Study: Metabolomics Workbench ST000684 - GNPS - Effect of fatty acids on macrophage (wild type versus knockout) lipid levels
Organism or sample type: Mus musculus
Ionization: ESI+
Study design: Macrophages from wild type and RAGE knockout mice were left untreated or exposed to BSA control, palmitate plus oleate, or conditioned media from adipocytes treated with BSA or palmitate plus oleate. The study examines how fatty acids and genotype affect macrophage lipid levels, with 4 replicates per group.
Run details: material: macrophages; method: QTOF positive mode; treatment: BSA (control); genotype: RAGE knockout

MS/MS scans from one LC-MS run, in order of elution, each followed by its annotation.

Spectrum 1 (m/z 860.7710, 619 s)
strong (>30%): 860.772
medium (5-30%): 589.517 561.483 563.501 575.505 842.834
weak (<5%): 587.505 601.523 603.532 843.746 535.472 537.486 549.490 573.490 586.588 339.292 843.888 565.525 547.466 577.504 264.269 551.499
triacylglycerol; TG 51:3; C54H98O6; [M+NH4]+. Sum composition; the individual chains are not resolved.
Peak assignments: m/z 264.269 C18H34N+; m/z 535.472 C34H63O4+; m/z 537.486 C34H65O4+; m/z 549.490 C35H65O4+; m/z 551.499 C35H67O4+; m/z 563.501 C36H67O4+; m/z 575.505 C37H67O4+; m/z 586.588 C40H76NO+; m/z 587.505 C38H67O4+; m/z 589.517 C38H69O4+; m/z 603.532 C39H71O4+; m/z 843.746 C54H99O6+ (loss of NH3); m/z 860.772 C54H102NO6+ precursor

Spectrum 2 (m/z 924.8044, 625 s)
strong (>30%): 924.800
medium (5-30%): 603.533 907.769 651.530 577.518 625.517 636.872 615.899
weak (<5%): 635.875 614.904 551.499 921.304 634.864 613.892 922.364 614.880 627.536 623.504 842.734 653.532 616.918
[M+NH4]+ of TG 56:6, C59H102O6 (rule-based lipid annotation). Sum composition; the individual chains are not resolved.
Peak assignments: m/z 577.518 C37H69O4+; m/z 603.533 C39H71O4+; m/z 623.504 C41H67O4+; m/z 625.517 C41H69O4+; m/z 627.536 C41H71O4+; m/z 907.769 C59H103O6+ (loss of NH3); m/z 924.800 C59H106NO6+ precursor

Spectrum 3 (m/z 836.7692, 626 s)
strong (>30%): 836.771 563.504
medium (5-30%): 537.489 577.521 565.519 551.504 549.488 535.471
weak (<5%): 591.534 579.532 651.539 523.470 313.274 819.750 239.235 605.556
Level 3: TG 49:1 | C52H98O6 | [M+NH4]+.
Peak assignments: m/z 535.471 C34H63O4+; m/z 537.489 C34H65O4+; m/z 549.488 C35H65O4+; m/z 551.504 C35H67O4+; m/z 563.504 C36H67O4+; m/z 565.519 C36H69O4+; m/z 577.521 C37H69O4+; m/z 591.534 C38H71O4+; m/z 836.771 C52H102NO6+ precursor

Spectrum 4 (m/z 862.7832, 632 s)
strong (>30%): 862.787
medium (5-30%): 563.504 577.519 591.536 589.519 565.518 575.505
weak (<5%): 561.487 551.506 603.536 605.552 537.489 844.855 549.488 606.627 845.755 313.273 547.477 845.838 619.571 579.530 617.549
[M+NH4]+ of TG 51:2, C54H100O6 (rule-based lipid annotation).
Peak assignments: m/z 313.273 C19H37O3+; m/z 537.489 C34H65O4+; m/z 549.488 C35H65O4+; m/z 551.506 C35H67O4+; m/z 561.487 C36H65O4+; m/z 563.504 C36H67O4+; m/z 565.518 C36H69O4+; m/z 575.505 C37H67O4+; m/z 577.519 C37H69O4+; m/z 589.519 C38H69O4+; m/z 591.536 C38H71O4+; m/z 603.536 C39H71O4+; m/z 605.552 C39H73O4+; m/z 617.549 C40H73O4+; m/z 845.755 C54H101O6+ (loss of NH3); m/z 862.787 C54H104NO6+ precursor

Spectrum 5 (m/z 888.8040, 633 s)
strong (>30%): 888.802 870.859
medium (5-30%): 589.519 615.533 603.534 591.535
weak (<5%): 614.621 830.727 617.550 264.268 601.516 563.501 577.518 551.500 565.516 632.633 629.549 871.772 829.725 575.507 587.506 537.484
Level 3: TG 53:3 | C56H102O6 | [M+NH4]+.
Peak assignments: m/z 264.268 C18H34N+; m/z 551.500 C35H67O4+; m/z 563.501 C36H67O4+; m/z 565.516 C36H69O4+; m/z 577.518 C37H69O4+; m/z 589.519 C38H69O4+; m/z 591.535 C38H71O4+; m/z 601.516 C39H69O4+; m/z 603.534 C39H71O4+; m/z 614.621 C42H80NO+; m/z 615.533 C40H71O4+; m/z 617.550 C40H73O4+; m/z 629.549 C41H73O4+; m/z 632.633 C42H82NO2+; m/z 829.725 C53H97O6+ (loss of C3H9N); m/z 830.727 C52H96NO6+ (loss of C4H10); m/z 871.772 C56H103O6+ (loss of NH3); m/z 888.802 C56H106NO6+ precursor

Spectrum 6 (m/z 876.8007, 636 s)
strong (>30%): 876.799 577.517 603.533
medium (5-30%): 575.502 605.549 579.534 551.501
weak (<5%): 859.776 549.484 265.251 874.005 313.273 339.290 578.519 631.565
Level 3: TG 52:2 | C55H102O6 | [M+NH4]+. Only the total of carbons and double bonds is known.
Peak assignments: m/z 551.501 C35H67O4+; m/z 575.502 C37H67O4+; m/z 577.517 C37H69O4+; m/z 579.534 C37H71O4+; m/z 603.533 C39H71O4+; m/z 605.549 C39H73O4+; m/z 859.776 C55H103O6+ (loss of NH3); m/z 876.799 C55H106NO6+ precursor

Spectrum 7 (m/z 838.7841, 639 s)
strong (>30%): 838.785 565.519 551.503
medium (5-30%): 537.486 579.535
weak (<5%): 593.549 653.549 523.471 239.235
[M+NH4]+ of TG 49:0, C52H100O6 (rule-based lipid annotation).
Peak assignments: m/z 537.486 C34H65O4+; m/z 551.503 C35H67O4+; m/z 565.519 C36H69O4+; m/z 579.535 C37H71O4+; m/z 838.785 C52H104NO6+ precursor

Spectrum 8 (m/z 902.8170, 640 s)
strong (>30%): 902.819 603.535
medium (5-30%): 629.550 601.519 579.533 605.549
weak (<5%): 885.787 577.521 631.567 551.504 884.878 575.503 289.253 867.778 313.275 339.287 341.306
triacylglycerol; TG 54:3; C57H104O6; [M+NH4]+. Sum composition; the individual chains are not resolved.
Peak assignments: m/z 551.504 C35H67O4+; m/z 575.503 C37H67O4+; m/z 577.521 C37H69O4+; m/z 579.533 C37H71O4+; m/z 601.519 C39H69O4+; m/z 603.535 C39H71O4+; m/z 605.549 C39H73O4+; m/z 629.550 C41H73O4+; m/z 631.567 C41H75O4+; m/z 885.787 C57H105O6+ (loss of NH3); m/z 902.819 C57H108NO6+ precursor
